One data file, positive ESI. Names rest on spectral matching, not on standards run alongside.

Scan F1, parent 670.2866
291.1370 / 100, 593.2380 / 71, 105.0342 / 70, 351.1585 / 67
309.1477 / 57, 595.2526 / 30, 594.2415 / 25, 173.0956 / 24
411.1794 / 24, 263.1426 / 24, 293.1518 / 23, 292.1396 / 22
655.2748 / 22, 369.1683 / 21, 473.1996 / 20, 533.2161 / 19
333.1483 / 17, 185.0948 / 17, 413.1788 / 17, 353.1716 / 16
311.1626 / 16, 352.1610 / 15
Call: Ion C35H44NO12+, likely [M+NH4]+ of C35H40O12; structure open. Retention time: 1.6 min.

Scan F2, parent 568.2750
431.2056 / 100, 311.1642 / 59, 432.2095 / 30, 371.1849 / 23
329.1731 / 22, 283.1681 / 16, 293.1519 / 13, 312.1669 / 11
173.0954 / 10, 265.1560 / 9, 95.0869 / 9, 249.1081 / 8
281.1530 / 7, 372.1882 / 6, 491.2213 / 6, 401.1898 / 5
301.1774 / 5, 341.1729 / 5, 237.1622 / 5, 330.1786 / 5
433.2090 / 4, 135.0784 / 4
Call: Ion C28H42NO11+, likely [M+NH4]+ of C28H38O11; structure open. Retention time: 1.4 min.

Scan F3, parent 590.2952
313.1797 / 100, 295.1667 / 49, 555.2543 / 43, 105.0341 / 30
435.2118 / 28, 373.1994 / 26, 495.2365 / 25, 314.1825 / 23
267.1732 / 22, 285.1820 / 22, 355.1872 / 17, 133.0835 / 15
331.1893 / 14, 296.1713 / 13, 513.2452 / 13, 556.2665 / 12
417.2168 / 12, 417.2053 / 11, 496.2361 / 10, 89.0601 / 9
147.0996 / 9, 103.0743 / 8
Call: Ion formula C31H44NO10+; adduct and structure open. Likely class: Prenol lipids. Retention time: 1.1 min.

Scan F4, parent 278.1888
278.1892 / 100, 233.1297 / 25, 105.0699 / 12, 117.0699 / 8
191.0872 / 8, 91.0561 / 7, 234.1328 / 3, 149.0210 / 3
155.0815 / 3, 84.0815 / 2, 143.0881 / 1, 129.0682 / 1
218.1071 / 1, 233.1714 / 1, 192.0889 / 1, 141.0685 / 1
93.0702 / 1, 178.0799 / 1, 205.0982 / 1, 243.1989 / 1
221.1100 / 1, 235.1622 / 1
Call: Ion formula C20H24N+; adduct and structure open. Likely class: Dibenzocycloheptenes. Retention time: 1.2 min.

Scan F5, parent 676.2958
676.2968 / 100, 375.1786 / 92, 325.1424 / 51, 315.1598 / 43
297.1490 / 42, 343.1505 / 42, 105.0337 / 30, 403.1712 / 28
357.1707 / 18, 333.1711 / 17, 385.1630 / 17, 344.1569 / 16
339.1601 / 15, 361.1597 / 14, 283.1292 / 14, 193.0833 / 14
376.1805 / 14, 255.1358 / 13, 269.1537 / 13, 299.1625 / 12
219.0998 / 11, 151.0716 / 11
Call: Ion C34H46NO13+, likely [M+NH4]+ of C34H42O13; structure open. Retention time: 1.3 min.

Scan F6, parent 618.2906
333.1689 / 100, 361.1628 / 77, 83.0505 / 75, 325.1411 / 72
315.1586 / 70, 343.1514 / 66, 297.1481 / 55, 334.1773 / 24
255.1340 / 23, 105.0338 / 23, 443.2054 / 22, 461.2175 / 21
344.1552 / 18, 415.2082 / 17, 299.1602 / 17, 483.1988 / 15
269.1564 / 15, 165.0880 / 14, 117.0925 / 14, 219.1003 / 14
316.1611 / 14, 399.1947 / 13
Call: Ion formula C32H44NO11+; adduct and structure open. Retention time: 1.9 min.

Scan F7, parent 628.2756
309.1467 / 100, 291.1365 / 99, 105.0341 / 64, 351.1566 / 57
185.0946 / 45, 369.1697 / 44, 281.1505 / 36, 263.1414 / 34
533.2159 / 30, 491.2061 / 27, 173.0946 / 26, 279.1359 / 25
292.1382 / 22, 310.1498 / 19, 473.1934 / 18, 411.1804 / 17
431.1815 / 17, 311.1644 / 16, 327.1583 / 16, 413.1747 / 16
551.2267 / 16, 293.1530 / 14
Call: Ion C33H42NO11+, likely [M+NH4]+ of C33H38O11; structure open. Retention time: 1.1 min.

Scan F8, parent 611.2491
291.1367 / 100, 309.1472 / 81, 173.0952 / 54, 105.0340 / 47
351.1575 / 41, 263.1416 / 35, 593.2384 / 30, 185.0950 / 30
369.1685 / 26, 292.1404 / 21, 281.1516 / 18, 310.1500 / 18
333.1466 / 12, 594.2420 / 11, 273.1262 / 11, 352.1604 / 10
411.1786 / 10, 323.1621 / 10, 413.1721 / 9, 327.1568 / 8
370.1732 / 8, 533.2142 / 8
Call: Ion C33H39O11+, likely [M+H]+ of C33H38O11; structure open. Likely class: Prenol lipids. Retention time: 1.2 min.

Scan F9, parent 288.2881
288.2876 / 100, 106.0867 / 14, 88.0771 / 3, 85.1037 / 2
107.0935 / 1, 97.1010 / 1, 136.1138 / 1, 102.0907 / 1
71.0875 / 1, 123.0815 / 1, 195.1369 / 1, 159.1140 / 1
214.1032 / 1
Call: Ion formula C17H38NO2+; adduct and structure open. Retention time: 1.3 min.

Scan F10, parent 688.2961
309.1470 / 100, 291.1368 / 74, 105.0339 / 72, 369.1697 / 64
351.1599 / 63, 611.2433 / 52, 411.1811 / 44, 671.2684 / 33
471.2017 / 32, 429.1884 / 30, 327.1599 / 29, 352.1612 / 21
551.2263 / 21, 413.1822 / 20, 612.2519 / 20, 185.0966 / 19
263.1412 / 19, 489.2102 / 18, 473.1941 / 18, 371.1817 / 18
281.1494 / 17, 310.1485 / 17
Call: Ion C35H46NO13+, likely [M+NH4]+ of C35H42O13; structure open. Retention time: 1.0 min.

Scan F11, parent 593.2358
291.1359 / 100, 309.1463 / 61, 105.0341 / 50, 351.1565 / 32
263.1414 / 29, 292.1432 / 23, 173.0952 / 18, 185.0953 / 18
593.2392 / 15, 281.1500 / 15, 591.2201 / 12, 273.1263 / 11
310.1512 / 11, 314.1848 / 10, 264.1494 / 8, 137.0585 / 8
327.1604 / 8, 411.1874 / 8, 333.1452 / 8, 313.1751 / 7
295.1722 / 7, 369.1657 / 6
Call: Ion formula C33H37O10+; adduct and structure open. Retention time: 1.2 min.

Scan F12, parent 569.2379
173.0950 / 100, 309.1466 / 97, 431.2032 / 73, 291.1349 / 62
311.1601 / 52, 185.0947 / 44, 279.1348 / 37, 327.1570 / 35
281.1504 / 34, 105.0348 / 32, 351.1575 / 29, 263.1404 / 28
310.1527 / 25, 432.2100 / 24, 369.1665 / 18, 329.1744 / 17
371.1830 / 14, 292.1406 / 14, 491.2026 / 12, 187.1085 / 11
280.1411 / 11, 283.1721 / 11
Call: Ion formula C31H37O10+; adduct and structure open. Retention time: 1.2 min.
Possible structures for C31H36O10 [M+H]+ (probability): CC(=O)OC1C(=O)C2(C)C=CC3OCC3(OC(C)=O)C2C(OC(=O)c2ccccc2)C2(O)CC(O)C(C)=C1C2(C)C: 10% | staminol D, C=CC1C(OC(=O)c2ccccc2)C2C3(C)C=C(OC(C)=O)C(=O)C(C)(C)C3CC(OC(C)=O)C2(O)C(=O)C1(C)O: 4% | not listed: 86%

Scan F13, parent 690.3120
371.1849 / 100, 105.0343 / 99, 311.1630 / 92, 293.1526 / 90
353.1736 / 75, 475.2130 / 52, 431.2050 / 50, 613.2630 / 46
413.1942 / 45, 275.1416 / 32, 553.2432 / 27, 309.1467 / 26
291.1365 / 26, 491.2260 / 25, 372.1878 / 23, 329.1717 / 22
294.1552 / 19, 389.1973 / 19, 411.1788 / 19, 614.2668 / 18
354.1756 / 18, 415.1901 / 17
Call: Ion C35H48NO13+, likely [M+NH4]+ of C35H44O13; structure open. Retention time: 1.1 min.

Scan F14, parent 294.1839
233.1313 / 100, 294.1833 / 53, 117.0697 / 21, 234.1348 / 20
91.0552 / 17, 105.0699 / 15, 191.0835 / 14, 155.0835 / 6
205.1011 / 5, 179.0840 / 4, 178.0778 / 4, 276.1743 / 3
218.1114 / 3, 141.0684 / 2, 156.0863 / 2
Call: Ion formula C20H24NO+; adduct and structure open. Likely class: Dibenzocycloheptenes. Retention time: 0.8 min.

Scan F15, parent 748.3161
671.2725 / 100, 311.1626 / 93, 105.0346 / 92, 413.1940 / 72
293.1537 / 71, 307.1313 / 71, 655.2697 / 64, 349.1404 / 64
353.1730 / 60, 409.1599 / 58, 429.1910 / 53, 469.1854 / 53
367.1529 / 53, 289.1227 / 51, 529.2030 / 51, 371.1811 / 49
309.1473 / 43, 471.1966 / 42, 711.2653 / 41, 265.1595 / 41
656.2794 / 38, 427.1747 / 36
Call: Ion formula C37H50NO15+; adduct and structure open. Retention time: 1.5 min.

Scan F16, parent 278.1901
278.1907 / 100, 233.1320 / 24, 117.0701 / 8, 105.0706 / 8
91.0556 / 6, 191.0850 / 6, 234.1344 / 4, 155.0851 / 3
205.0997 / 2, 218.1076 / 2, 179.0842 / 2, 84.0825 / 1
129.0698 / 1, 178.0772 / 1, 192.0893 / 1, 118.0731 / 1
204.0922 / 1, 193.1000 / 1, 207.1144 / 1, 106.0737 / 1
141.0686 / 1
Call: [M+H]+, C20H23N, CN(C)CCC=C1c2ccccc2CCc2ccccc21, Amitriptyline [level 2]. Compound class: Benzenoids / Dibenzocycloheptenes. Retention time: 0.8 min.

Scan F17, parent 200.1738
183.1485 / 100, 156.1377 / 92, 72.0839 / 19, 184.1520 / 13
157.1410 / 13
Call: Ion formula C10H22N3O+; adduct and structure open. Retention time: 1.0 min.
Possible structures for C10H18N2O [M+NH4]+ (probability): N-(1-cyano-2-methylpropyl)-2,2-dimethylpropanamide, CC(C)C(C#N)NC(=O)C(C)(C)C: 16% | N-(2-cyanobutan-2-yl)-2,2-dimethylpropanamide, CCC(C)(C#N)NC(=O)C(C)(C)C: 10% | N-(1-cyanobutyl)-2,2-dimethylpropanamide, CCCC(C#N)NC(=O)C(C)(C)C: 6% | N-(1-cyano-2-methylpropyl)-3-methylbutanamide, CC(C)CC(=O)NC(C#N)C(C)C: 5% | not listed: 63%

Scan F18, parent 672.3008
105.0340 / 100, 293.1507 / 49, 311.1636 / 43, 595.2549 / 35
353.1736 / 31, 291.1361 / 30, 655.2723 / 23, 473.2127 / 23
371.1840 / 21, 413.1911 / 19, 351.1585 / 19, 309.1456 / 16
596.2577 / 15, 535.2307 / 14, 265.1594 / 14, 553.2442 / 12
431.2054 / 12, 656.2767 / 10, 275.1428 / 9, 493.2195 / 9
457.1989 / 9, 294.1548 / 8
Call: Ion C35H46NO12+, likely [M+NH4]+ of C35H42O12; structure open. Retention time: 1.6 min.

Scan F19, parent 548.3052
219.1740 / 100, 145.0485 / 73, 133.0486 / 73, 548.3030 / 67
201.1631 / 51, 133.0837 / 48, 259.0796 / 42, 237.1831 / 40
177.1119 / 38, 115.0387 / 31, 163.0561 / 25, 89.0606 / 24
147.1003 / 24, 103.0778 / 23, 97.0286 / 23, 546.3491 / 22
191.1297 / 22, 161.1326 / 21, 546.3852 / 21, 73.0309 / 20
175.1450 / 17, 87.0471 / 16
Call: Ion formula C26H46NO11+; adduct and structure open. Retention time: 0.8 min.

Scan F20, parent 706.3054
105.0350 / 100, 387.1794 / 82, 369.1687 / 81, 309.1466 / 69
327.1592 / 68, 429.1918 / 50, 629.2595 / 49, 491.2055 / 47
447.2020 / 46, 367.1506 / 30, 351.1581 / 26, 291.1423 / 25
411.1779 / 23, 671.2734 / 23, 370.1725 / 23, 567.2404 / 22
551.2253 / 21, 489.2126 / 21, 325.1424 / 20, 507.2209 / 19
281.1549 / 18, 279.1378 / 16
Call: Ion formula C35H48NO14+; adduct and structure open. Retention time: 1.1 min.

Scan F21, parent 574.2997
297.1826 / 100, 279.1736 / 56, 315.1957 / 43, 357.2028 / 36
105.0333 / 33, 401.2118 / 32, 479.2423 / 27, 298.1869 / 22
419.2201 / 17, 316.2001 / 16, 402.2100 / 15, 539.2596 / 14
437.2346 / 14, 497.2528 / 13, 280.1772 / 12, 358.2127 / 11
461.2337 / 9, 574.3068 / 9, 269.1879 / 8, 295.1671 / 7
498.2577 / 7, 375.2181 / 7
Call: Ion C31H44NO9+, likely [M+NH4]+ of C31H40O9; structure open. Retention time: 1.5 min.

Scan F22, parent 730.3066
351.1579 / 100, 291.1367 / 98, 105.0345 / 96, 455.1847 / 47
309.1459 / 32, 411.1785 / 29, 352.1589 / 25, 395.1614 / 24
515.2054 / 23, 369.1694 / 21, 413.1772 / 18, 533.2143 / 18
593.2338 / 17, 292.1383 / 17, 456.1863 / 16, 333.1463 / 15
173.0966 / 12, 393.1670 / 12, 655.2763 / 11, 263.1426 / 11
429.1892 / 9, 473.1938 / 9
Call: Ion C37H48NO14+, likely [M+NH4]+ of C37H44O14; structure open. Retention time: 1.5 min.

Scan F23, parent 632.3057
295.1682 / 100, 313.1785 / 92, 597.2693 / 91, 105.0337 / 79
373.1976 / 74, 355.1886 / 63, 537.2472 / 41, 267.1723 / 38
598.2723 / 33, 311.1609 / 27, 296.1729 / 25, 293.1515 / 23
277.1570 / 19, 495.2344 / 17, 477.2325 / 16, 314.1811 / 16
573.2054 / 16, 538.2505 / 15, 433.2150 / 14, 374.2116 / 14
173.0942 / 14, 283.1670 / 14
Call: Ion C33H46NO11+, likely [M+NH4]+ of C33H42O11; structure open. Retention time: 1.5 min.

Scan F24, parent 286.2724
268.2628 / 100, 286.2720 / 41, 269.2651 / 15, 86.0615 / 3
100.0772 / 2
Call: Ion C17H36NO2+, likely [M+H]+ of C17H35NO2; structure open. Retention time: 1.9 min.

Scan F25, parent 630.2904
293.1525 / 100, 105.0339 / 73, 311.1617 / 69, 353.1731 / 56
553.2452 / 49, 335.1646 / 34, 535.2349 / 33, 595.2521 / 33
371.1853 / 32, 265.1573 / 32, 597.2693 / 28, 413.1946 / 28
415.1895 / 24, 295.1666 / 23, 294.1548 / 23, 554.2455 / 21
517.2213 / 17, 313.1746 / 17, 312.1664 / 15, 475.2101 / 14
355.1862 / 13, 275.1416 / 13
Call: Ion C33H44NO11+, likely [M+NH4]+ of C33H40O11; structure open. Retention time: 1.7 min.

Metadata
Source: Euphorbia segetalis
Acquired on: Maxis II q-TOF
Preparation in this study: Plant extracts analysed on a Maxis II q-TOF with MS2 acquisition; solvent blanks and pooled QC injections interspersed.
Run details: material: stem
Title: Various plant parts
